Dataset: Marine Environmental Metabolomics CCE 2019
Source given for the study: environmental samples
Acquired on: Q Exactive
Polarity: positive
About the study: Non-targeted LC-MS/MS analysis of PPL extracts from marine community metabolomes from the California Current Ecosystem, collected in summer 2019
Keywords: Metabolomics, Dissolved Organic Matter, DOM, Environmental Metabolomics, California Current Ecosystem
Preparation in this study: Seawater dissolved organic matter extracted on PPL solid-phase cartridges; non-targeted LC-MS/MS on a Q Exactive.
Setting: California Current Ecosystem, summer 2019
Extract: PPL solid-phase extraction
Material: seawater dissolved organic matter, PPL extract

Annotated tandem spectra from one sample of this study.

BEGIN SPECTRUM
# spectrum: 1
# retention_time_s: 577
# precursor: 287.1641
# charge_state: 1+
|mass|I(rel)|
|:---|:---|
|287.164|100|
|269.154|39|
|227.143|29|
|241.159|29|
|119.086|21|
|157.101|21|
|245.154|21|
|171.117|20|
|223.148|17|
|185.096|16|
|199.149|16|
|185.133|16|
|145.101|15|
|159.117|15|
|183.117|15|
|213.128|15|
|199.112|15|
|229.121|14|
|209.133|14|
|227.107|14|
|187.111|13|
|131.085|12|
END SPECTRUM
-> Composition C18H23O3+; not identified further.
Peak assignments: m/z 119.086 C9H11+; m/z 131.085 C10H11+; m/z 145.101 C11H13+; m/z 157.101 C12H13+; m/z 159.117 C12H15+; m/z 171.117 C13H15+; m/z 183.117 C14H15+; m/z 185.096 C13H13O+; m/z 185.133 C14H17+; m/z 199.112 C14H15O+ loss of C4H8O2; m/z 199.149 C15H19+ loss of C3H4O3; m/z 209.133 C16H17+ loss of C2H6O3; m/z 213.128 C15H17O+ loss of C3H6O2; m/z 223.148 C17H19+ loss of CH2O2 + H2O; m/z 227.107 C15H15O2+ loss of C3H8O; m/z 227.143 C16H19O+ loss of C2H4O2; m/z 241.159 C17H21O+ loss of CH2O2; m/z 245.154 C16H21O2+ loss of C2H2O; m/z 269.154 C18H21O2+ loss of H2O; m/z 287.164 C18H23O3+ precursor

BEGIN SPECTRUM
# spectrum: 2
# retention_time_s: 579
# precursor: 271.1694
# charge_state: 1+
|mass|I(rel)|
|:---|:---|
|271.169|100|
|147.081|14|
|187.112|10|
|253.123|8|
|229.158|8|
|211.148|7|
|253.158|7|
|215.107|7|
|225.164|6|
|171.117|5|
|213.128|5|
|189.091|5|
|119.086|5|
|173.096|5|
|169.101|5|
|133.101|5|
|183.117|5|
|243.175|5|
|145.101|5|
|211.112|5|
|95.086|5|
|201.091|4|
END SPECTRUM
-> Composition C18H23O2+; not identified further.
Peak assignments: m/z 95.086 C7H11+; m/z 119.086 C9H11+; m/z 133.101 C10H13+; m/z 145.101 C11H13+; m/z 147.081 C10H11O+; m/z 169.101 C13H13+; m/z 171.117 C13H15+; m/z 173.096 C12H13O+ loss of C6H10O; m/z 183.117 C14H15+ loss of C4H8O2; m/z 187.112 C13H15O+ loss of C5H8O; m/z 189.091 C12H13O2+ loss of C6H10; m/z 201.091 C13H13O2+ loss of C5H10; m/z 211.112 C15H15O+ loss of C3H8O; m/z 211.148 C16H19+ loss of C2H4O2; m/z 213.128 C15H17O+ loss of C3H6O; m/z 215.107 C14H15O2+ loss of C4H8; m/z 225.164 C17H21+ loss of CH2O2; m/z 243.175 C17H23O+ loss of CO; m/z 271.169 C18H23O2+ precursor

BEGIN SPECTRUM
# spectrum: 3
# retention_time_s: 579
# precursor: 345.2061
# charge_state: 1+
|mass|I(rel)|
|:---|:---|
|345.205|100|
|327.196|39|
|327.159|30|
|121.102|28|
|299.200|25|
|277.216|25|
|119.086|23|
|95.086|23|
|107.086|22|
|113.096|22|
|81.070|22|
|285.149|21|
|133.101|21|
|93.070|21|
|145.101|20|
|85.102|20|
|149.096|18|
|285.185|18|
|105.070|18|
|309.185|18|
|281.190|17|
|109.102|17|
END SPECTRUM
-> Composition C21H29O4+; not identified further.
Peak assignments: m/z 81.070 C6H9+; m/z 85.102 C6H13+; m/z 93.070 C7H9+; m/z 95.086 C7H11+; m/z 105.070 C8H9+; m/z 107.086 C8H11+; m/z 109.102 C8H13+; m/z 113.096 C7H13O+; m/z 119.086 C9H11+; m/z 121.102 C9H13+; m/z 133.101 C10H13+; m/z 145.101 C11H13+; m/z 149.096 C10H13O+; m/z 281.190 C20H25O+ loss of CH2O2 + H2O; m/z 285.149 C18H21O3+ loss of C3H8O; m/z 309.185 C21H25O2+ loss of 2 H2O; m/z 327.196 C21H27O3+ loss of H2O; m/z 345.205 C21H29O4+ precursor

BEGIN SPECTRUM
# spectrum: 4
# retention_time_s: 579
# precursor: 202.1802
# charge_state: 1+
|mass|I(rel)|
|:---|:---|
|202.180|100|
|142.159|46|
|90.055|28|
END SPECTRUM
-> Ion C11H24NO2+, likely [M+H]+ of C11H23NO2; structure open. Class: Carboxylic acids and derivatives.
Peak assignments: m/z 90.055 C3H8NO2+; m/z 142.159 C9H20N+ loss of C2H4O2; m/z 202.180 C11H24NO2+ precursor

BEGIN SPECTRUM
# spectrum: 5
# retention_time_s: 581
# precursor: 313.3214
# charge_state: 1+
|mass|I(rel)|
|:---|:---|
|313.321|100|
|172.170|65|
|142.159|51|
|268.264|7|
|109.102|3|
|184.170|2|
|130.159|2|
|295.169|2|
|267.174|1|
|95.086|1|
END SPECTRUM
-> Ion C19H41N2O+, likely [M+H]+ of C19H40N2O; structure open. Class: Carboxylic acids and derivatives.
Peak assignments: m/z 142.159 C9H20N+; m/z 172.170 C10H22NO+; m/z 268.264 C17H34NO+ loss of C2H7N; m/z 313.321 C19H41N2O+ precursor

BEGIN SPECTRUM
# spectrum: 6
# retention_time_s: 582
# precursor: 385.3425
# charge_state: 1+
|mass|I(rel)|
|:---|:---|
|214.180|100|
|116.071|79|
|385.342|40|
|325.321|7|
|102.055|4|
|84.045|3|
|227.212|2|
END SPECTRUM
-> Ion C22H45N2O3+, likely [M+H]+ of C22H44N2O3; structure open. Class: Organonitrogen compounds.
Peak assignments: m/z 116.071 C5H10NO2+; m/z 214.180 C12H24NO2+; m/z 385.342 C22H45N2O3+ precursor

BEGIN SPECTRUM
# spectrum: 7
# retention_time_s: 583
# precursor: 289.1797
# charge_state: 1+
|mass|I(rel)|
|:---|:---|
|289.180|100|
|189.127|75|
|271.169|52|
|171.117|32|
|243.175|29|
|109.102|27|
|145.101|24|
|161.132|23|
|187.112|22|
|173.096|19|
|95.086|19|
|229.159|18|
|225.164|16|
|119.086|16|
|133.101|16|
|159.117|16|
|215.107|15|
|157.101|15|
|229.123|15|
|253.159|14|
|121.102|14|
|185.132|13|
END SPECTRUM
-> Composition C18H25O3+; not identified further.
Peak assignments: m/z 95.086 C7H11+; m/z 109.102 C8H13+; m/z 119.086 C9H11+; m/z 121.102 C9H13+; m/z 133.101 C10H13+; m/z 145.101 C11H13+; m/z 157.101 C12H13+; m/z 159.117 C12H15+; m/z 161.132 C12H17+; m/z 171.117 C13H15+; m/z 173.096 C12H13O+; m/z 185.132 C14H17+; m/z 187.112 C13H15O+; m/z 189.127 C13H17O+; m/z 215.107 C14H15O2+ loss of C4H10O; m/z 225.164 C17H21+ loss of CH2O2 + H2O; m/z 229.123 C15H17O2+ loss of C3H8O; m/z 229.159 C16H21O+ loss of C2H4O2; m/z 243.175 C17H23O+ loss of CH2O2; m/z 253.159 C18H21O+ loss of 2 H2O; m/z 271.169 C18H23O2+ loss of H2O; m/z 289.180 C18H25O3+ precursor

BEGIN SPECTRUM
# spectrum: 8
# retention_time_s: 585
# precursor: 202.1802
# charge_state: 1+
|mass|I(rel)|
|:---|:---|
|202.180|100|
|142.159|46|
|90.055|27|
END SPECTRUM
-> Ion C11H24NO2+, likely [M+H]+ of C11H23NO2; structure open. Class: Carboxylic acids and derivatives.
Peak assignments: m/z 90.055 C3H8NO2+; m/z 142.159 C9H20N+ loss of C2H4O2; m/z 202.180 C11H24NO2+ precursor

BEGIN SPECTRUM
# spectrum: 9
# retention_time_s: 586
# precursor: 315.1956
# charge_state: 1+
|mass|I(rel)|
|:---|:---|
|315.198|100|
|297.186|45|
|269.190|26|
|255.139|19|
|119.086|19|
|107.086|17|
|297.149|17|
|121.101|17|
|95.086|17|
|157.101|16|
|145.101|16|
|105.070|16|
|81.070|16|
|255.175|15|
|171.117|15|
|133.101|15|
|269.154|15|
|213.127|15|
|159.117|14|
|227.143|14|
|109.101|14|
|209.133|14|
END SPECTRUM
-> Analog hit: 7-hydroxy-10-(hydroxymethyl)-4,8,11,15-tetramethylbicyclo[11.2.0]pentadeca-4,8,14-trien-6-one | CC1=CC(=O)C(O)C(C)=CC(CO)C(C)CC2C=C(C)C2CC1 | [M+H-2H2O]+ | delta +31.9898 | +O2. (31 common, 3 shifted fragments) Ion formula C20H27O3+. The scaffold is a hypothesis.
Peak assignments: m/z 81.070 C6H9+; m/z 95.086 C7H11+; m/z 105.070 C8H9+; m/z 107.086 C8H11+; m/z 109.101 C8H13+; m/z 119.086 C9H11+; m/z 121.101 C9H13+; m/z 133.101 C10H13+; m/z 145.101 C11H13+; m/z 157.101 C12H13+; m/z 159.117 C12H15+; m/z 171.117 C13H15+; m/z 209.133 C16H17+; m/z 213.127 C15H17O+; m/z 227.143 C16H19O+ loss of C4H8O2; m/z 255.139 C17H19O2+ loss of C3H8O; m/z 269.154 C18H21O2+ loss of C2H6O; m/z 297.186 C20H25O2+ loss of H2O; m/z 315.198 C20H27O3+ precursor

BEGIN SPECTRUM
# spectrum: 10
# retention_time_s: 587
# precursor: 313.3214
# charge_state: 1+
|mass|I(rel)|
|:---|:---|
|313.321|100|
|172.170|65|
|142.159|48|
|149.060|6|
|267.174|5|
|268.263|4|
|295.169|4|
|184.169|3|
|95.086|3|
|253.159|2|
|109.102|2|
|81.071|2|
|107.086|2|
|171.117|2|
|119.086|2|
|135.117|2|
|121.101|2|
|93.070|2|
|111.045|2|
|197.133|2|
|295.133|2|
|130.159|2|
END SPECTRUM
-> Ion C19H41N2O+, likely [M+H]+ of C19H40N2O; structure open. Class: Carboxylic acids and derivatives.
Peak assignments: m/z 142.159 C9H20N+; m/z 172.170 C10H22NO+; m/z 184.169 C11H22NO+; m/z 313.321 C19H41N2O+ precursor

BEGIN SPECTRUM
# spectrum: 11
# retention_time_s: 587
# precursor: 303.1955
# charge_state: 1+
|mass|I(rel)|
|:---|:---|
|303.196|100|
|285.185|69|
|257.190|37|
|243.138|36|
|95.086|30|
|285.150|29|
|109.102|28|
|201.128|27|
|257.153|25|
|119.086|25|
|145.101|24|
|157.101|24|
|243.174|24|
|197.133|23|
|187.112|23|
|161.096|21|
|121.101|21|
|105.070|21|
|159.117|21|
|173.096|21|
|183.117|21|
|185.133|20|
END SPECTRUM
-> Composition C19H27O3+; not identified further.
Peak assignments: m/z 95.086 C7H11+; m/z 105.070 C8H9+; m/z 109.102 C8H13+; m/z 119.086 C9H11+; m/z 121.101 C9H13+; m/z 145.101 C11H13+; m/z 157.101 C12H13+; m/z 159.117 C12H15+; m/z 161.096 C11H13O+; m/z 173.096 C12H13O+; m/z 183.117 C14H15+; m/z 185.133 C14H17+; m/z 187.112 C13H15O+; m/z 197.133 C15H17+; m/z 201.128 C14H17O+; m/z 243.138 C16H19O2+ loss of C3H8O; m/z 243.174 C17H23O+ loss of C2H4O2; m/z 285.185 C19H25O2+ loss of H2O; m/z 303.196 C19H27O3+ precursor

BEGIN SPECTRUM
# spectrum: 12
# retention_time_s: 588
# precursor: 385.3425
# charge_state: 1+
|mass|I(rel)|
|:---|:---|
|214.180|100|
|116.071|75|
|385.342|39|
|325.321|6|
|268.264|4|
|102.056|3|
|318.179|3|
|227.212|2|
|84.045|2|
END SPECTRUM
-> Ion C22H45N2O3+, likely [M+H]+ of C22H44N2O3; structure open. Class: Organonitrogen compounds.
Peak assignments: m/z 116.071 C5H10NO2+; m/z 214.180 C12H24NO2+; m/z 325.321 C20H41N2O+ loss of C2H4O2; m/z 385.342 C22H45N2O3+ precursor

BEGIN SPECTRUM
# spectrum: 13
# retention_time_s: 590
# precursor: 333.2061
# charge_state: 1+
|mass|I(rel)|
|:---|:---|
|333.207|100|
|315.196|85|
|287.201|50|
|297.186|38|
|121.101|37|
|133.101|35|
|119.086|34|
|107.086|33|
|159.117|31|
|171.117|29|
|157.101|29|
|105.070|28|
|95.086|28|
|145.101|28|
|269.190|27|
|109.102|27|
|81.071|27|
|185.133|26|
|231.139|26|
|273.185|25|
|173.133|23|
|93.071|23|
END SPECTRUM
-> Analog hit: 12,15-dihydroxy-7-methyl-8-oxabicyclo[11.3.0]hexadeca-2,10-dien-9-one | CC1CCCC=CC2CC(O)CC2C(O)C=CC(=O)O1 | [M+H-H2O]+ | delta +70.0419 | +C4H6O. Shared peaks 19, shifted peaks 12. Ion formula C20H29O4+. The formula is firmer than the structure.
Peak assignments: m/z 81.071 C6H9+; m/z 93.071 C7H9+; m/z 95.086 C7H11+; m/z 105.070 C8H9+; m/z 107.086 C8H11+; m/z 109.102 C8H13+; m/z 119.086 C9H11+; m/z 121.101 C9H13+; m/z 133.101 C10H13+; m/z 145.101 C11H13+; m/z 157.101 C12H13+; m/z 159.117 C12H15+; m/z 171.117 C13H15+; m/z 173.133 C13H17+; m/z 185.133 C14H17+; m/z 269.190 C19H25O+ loss of CH2O2 + H2O; m/z 273.185 C18H25O2+ loss of C2H4O2; m/z 287.201 C19H27O2+ loss of CH2O2; m/z 297.186 C20H25O2+ loss of 2 H2O; m/z 315.196 C20H27O3+ loss of H2O; m/z 333.207 C20H29O4+ precursor

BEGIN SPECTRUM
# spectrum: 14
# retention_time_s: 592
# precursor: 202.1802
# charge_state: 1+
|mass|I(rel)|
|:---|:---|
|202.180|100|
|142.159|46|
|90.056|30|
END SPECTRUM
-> Ion C11H24NO2+, likely [M+H]+ of C11H23NO2; structure open. Class: Carboxylic acids and derivatives.
Peak assignments: m/z 90.056 C3H8NO2+; m/z 142.159 C9H20N+ loss of C2H4O2; m/z 202.180 C11H24NO2+ precursor

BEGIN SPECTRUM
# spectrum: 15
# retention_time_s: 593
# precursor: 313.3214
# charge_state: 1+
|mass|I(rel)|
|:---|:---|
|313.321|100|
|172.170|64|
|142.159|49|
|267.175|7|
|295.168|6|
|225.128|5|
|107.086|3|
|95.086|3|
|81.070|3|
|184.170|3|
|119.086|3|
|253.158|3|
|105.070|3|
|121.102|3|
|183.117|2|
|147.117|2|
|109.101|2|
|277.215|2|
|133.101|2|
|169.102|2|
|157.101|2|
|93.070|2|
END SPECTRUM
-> Ion C19H41N2O+, likely [M+H]+ of C19H40N2O; structure open. Class: Carboxylic acids and derivatives.
Peak assignments: m/z 81.070 C6H9+; m/z 95.086 C7H11+; m/z 105.070 C8H9+; m/z 107.086 C8H11+; m/z 119.086 C9H11+; m/z 121.102 C9H13+; m/z 142.159 C9H20N+; m/z 172.170 C10H22NO+; m/z 184.170 C11H22NO+; m/z 313.321 C19H41N2O+ precursor

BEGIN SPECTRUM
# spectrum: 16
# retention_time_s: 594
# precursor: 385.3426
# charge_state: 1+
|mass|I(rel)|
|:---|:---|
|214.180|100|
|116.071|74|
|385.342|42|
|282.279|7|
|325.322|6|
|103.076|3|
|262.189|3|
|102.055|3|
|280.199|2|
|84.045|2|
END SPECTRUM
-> Ion C22H45N2O3+, likely [M+H]+ of C22H44N2O3; structure open. Class: Organonitrogen compounds.
Peak assignments: m/z 116.071 C5H10NO2+; m/z 214.180 C12H24NO2+; m/z 325.322 C20H41N2O+ loss of C2H4O2; m/z 385.342 C22H45N2O3+ precursor

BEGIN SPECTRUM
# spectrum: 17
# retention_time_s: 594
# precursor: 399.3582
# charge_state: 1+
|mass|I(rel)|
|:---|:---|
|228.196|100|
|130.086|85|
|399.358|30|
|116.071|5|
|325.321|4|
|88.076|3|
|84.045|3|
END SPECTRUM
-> Ion C23H47N2O3+, likely [M+H]+ of C23H46N2O3; structure open. Class: Carboxylic acids and derivatives.
Peak assignments: m/z 116.071 C5H10NO2+; m/z 130.086 C6H12NO2+; m/z 228.196 C13H26NO2+; m/z 399.358 C23H47N2O3+ precursor

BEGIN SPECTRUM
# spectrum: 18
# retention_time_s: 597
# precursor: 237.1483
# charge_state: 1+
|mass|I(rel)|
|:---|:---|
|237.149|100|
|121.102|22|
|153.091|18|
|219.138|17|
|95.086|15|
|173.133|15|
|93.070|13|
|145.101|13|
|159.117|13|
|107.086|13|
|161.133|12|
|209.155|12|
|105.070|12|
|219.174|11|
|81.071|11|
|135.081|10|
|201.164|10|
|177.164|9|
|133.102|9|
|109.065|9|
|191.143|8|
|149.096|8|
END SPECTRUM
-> Composition C14H21O3+; not identified further.
Peak assignments: m/z 81.071 C6H9+; m/z 93.070 C7H9+; m/z 95.086 C7H11+; m/z 105.070 C8H9+; m/z 107.086 C8H11+; m/z 109.065 C7H9O+; m/z 121.102 C9H13+; m/z 133.102 C10H13+; m/z 135.081 C9H11O+; m/z 145.101 C11H13+ loss of C3H8O3; m/z 149.096 C10H13O+ loss of C4H8O2; m/z 153.091 C9H13O2+ loss of C5H8O; m/z 159.117 C12H15+ loss of C2H6O3; m/z 161.133 C12H17+ loss of C2H4O3; m/z 173.133 C13H17+ loss of CH2O2 + H2O; m/z 191.143 C13H19O+ loss of CH2O2; m/z 209.155 C13H21O2+ loss of CO; m/z 219.138 C14H19O2+ loss of H2O; m/z 237.149 C14H21O3+ precursor

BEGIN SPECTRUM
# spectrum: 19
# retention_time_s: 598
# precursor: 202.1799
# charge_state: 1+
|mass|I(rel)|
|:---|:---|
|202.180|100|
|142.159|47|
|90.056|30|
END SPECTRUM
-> Ion C11H24NO2+, likely [M+H]+ of C11H23NO2; structure open. Class: Carboxylic acids and derivatives.
Peak assignments: m/z 90.056 C3H8NO2+; m/z 142.159 C9H20N+ loss of C2H4O2; m/z 202.180 C11H24NO2+ precursor

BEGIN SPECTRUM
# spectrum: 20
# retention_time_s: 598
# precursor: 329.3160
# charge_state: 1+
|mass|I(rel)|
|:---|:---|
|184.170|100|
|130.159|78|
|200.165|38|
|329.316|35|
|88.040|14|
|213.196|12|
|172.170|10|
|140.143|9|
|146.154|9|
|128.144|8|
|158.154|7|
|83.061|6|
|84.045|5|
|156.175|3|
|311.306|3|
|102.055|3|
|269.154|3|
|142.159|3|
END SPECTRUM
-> Ion C19H41N2O2+, likely [M+H]+ of C19H40N2O2; structure open.
Peak assignments: m/z 83.061 C4H7N2+; m/z 84.045 C4H6NO+; m/z 88.040 C3H6NO2+; m/z 128.144 C8H18N+; m/z 130.159 C8H20N+; m/z 140.143 C9H18N+; m/z 146.154 C8H20NO+; m/z 158.154 C9H20NO+; m/z 172.170 C10H22NO+; m/z 184.170 C11H22NO+; m/z 200.165 C11H22NO2+; m/z 213.196 C12H25N2O+; m/z 329.316 C19H41N2O2+ precursor

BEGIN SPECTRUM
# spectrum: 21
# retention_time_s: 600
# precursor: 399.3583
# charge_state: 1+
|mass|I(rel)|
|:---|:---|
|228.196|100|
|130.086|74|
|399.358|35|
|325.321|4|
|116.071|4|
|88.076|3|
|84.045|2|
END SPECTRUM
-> Ion C23H47N2O3+, likely [M+H]+ of C23H46N2O3; structure open. Class: Carboxylic acids and derivatives.
Peak assignments: m/z 116.071 C5H10NO2+; m/z 130.086 C6H12NO2+; m/z 228.196 C13H26NO2+; m/z 325.321 C20H41N2O+ loss of C3H6O2; m/z 399.358 C23H47N2O3+ precursor

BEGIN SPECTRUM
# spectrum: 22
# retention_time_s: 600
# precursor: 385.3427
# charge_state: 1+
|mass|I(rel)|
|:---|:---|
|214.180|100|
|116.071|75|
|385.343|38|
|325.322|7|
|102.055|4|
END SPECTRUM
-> Ion C22H45N2O3+, likely [M+H]+ of C22H44N2O3; structure open. Class: Organonitrogen compounds.
Peak assignments: m/z 116.071 C5H10NO2+; m/z 214.180 C12H24NO2+; m/z 325.322 C20H41N2O+ loss of C2H4O2; m/z 385.343 C22H45N2O3+ precursor

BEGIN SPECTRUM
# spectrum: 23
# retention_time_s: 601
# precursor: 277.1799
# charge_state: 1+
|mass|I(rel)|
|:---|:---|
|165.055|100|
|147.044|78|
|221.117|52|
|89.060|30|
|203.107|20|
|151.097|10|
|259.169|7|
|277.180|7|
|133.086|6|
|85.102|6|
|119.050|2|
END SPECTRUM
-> Composition C17H25O3+; not identified further.
Peak assignments: m/z 85.102 C6H13+; m/z 147.044 C9H7O2+; m/z 165.055 C9H9O3+; m/z 203.107 C13H15O2+ loss of C4H10O; m/z 221.117 C13H17O3+ loss of C4H8; m/z 259.169 C17H23O2+ loss of H2O; m/z 277.180 C17H25O3+ precursor

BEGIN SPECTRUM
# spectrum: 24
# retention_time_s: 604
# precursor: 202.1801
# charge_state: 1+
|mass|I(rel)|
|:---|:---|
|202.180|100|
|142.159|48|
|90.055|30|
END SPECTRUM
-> Ion C11H24NO2+, likely [M+H]+ of C11H23NO2; structure open. Class: Carboxylic acids and derivatives.
Peak assignments: m/z 90.055 C3H8NO2+; m/z 142.159 C9H20N+ loss of C2H4O2; m/z 202.180 C11H24NO2+ precursor

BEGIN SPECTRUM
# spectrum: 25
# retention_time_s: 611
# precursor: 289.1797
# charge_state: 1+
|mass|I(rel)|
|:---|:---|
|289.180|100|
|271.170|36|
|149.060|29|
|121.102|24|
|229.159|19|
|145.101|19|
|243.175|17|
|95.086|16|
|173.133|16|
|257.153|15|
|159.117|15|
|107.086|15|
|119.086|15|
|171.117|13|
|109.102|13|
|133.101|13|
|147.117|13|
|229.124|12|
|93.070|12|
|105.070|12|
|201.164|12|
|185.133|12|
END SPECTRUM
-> Composition C18H25O3+; not identified further.
Peak assignments: m/z 93.070 C7H9+; m/z 95.086 C7H11+; m/z 105.070 C8H9+; m/z 107.086 C8H11+; m/z 109.102 C8H13+; m/z 119.086 C9H11+; m/z 121.102 C9H13+; m/z 133.101 C10H13+; m/z 145.101 C11H13+; m/z 147.117 C11H15+; m/z 149.060 C9H9O2+; m/z 159.117 C12H15+; m/z 171.117 C13H15+; m/z 173.133 C13H17+; m/z 185.133 C14H17+; m/z 201.164 C15H21+ loss of C3H4O3; m/z 229.124 C15H17O2+ loss of C3H8O; m/z 229.159 C16H21O+ loss of C2H4O2; m/z 243.175 C17H23O+ loss of CH2O2; m/z 271.170 C18H23O2+ loss of H2O; m/z 289.180 C18H25O3+ precursor
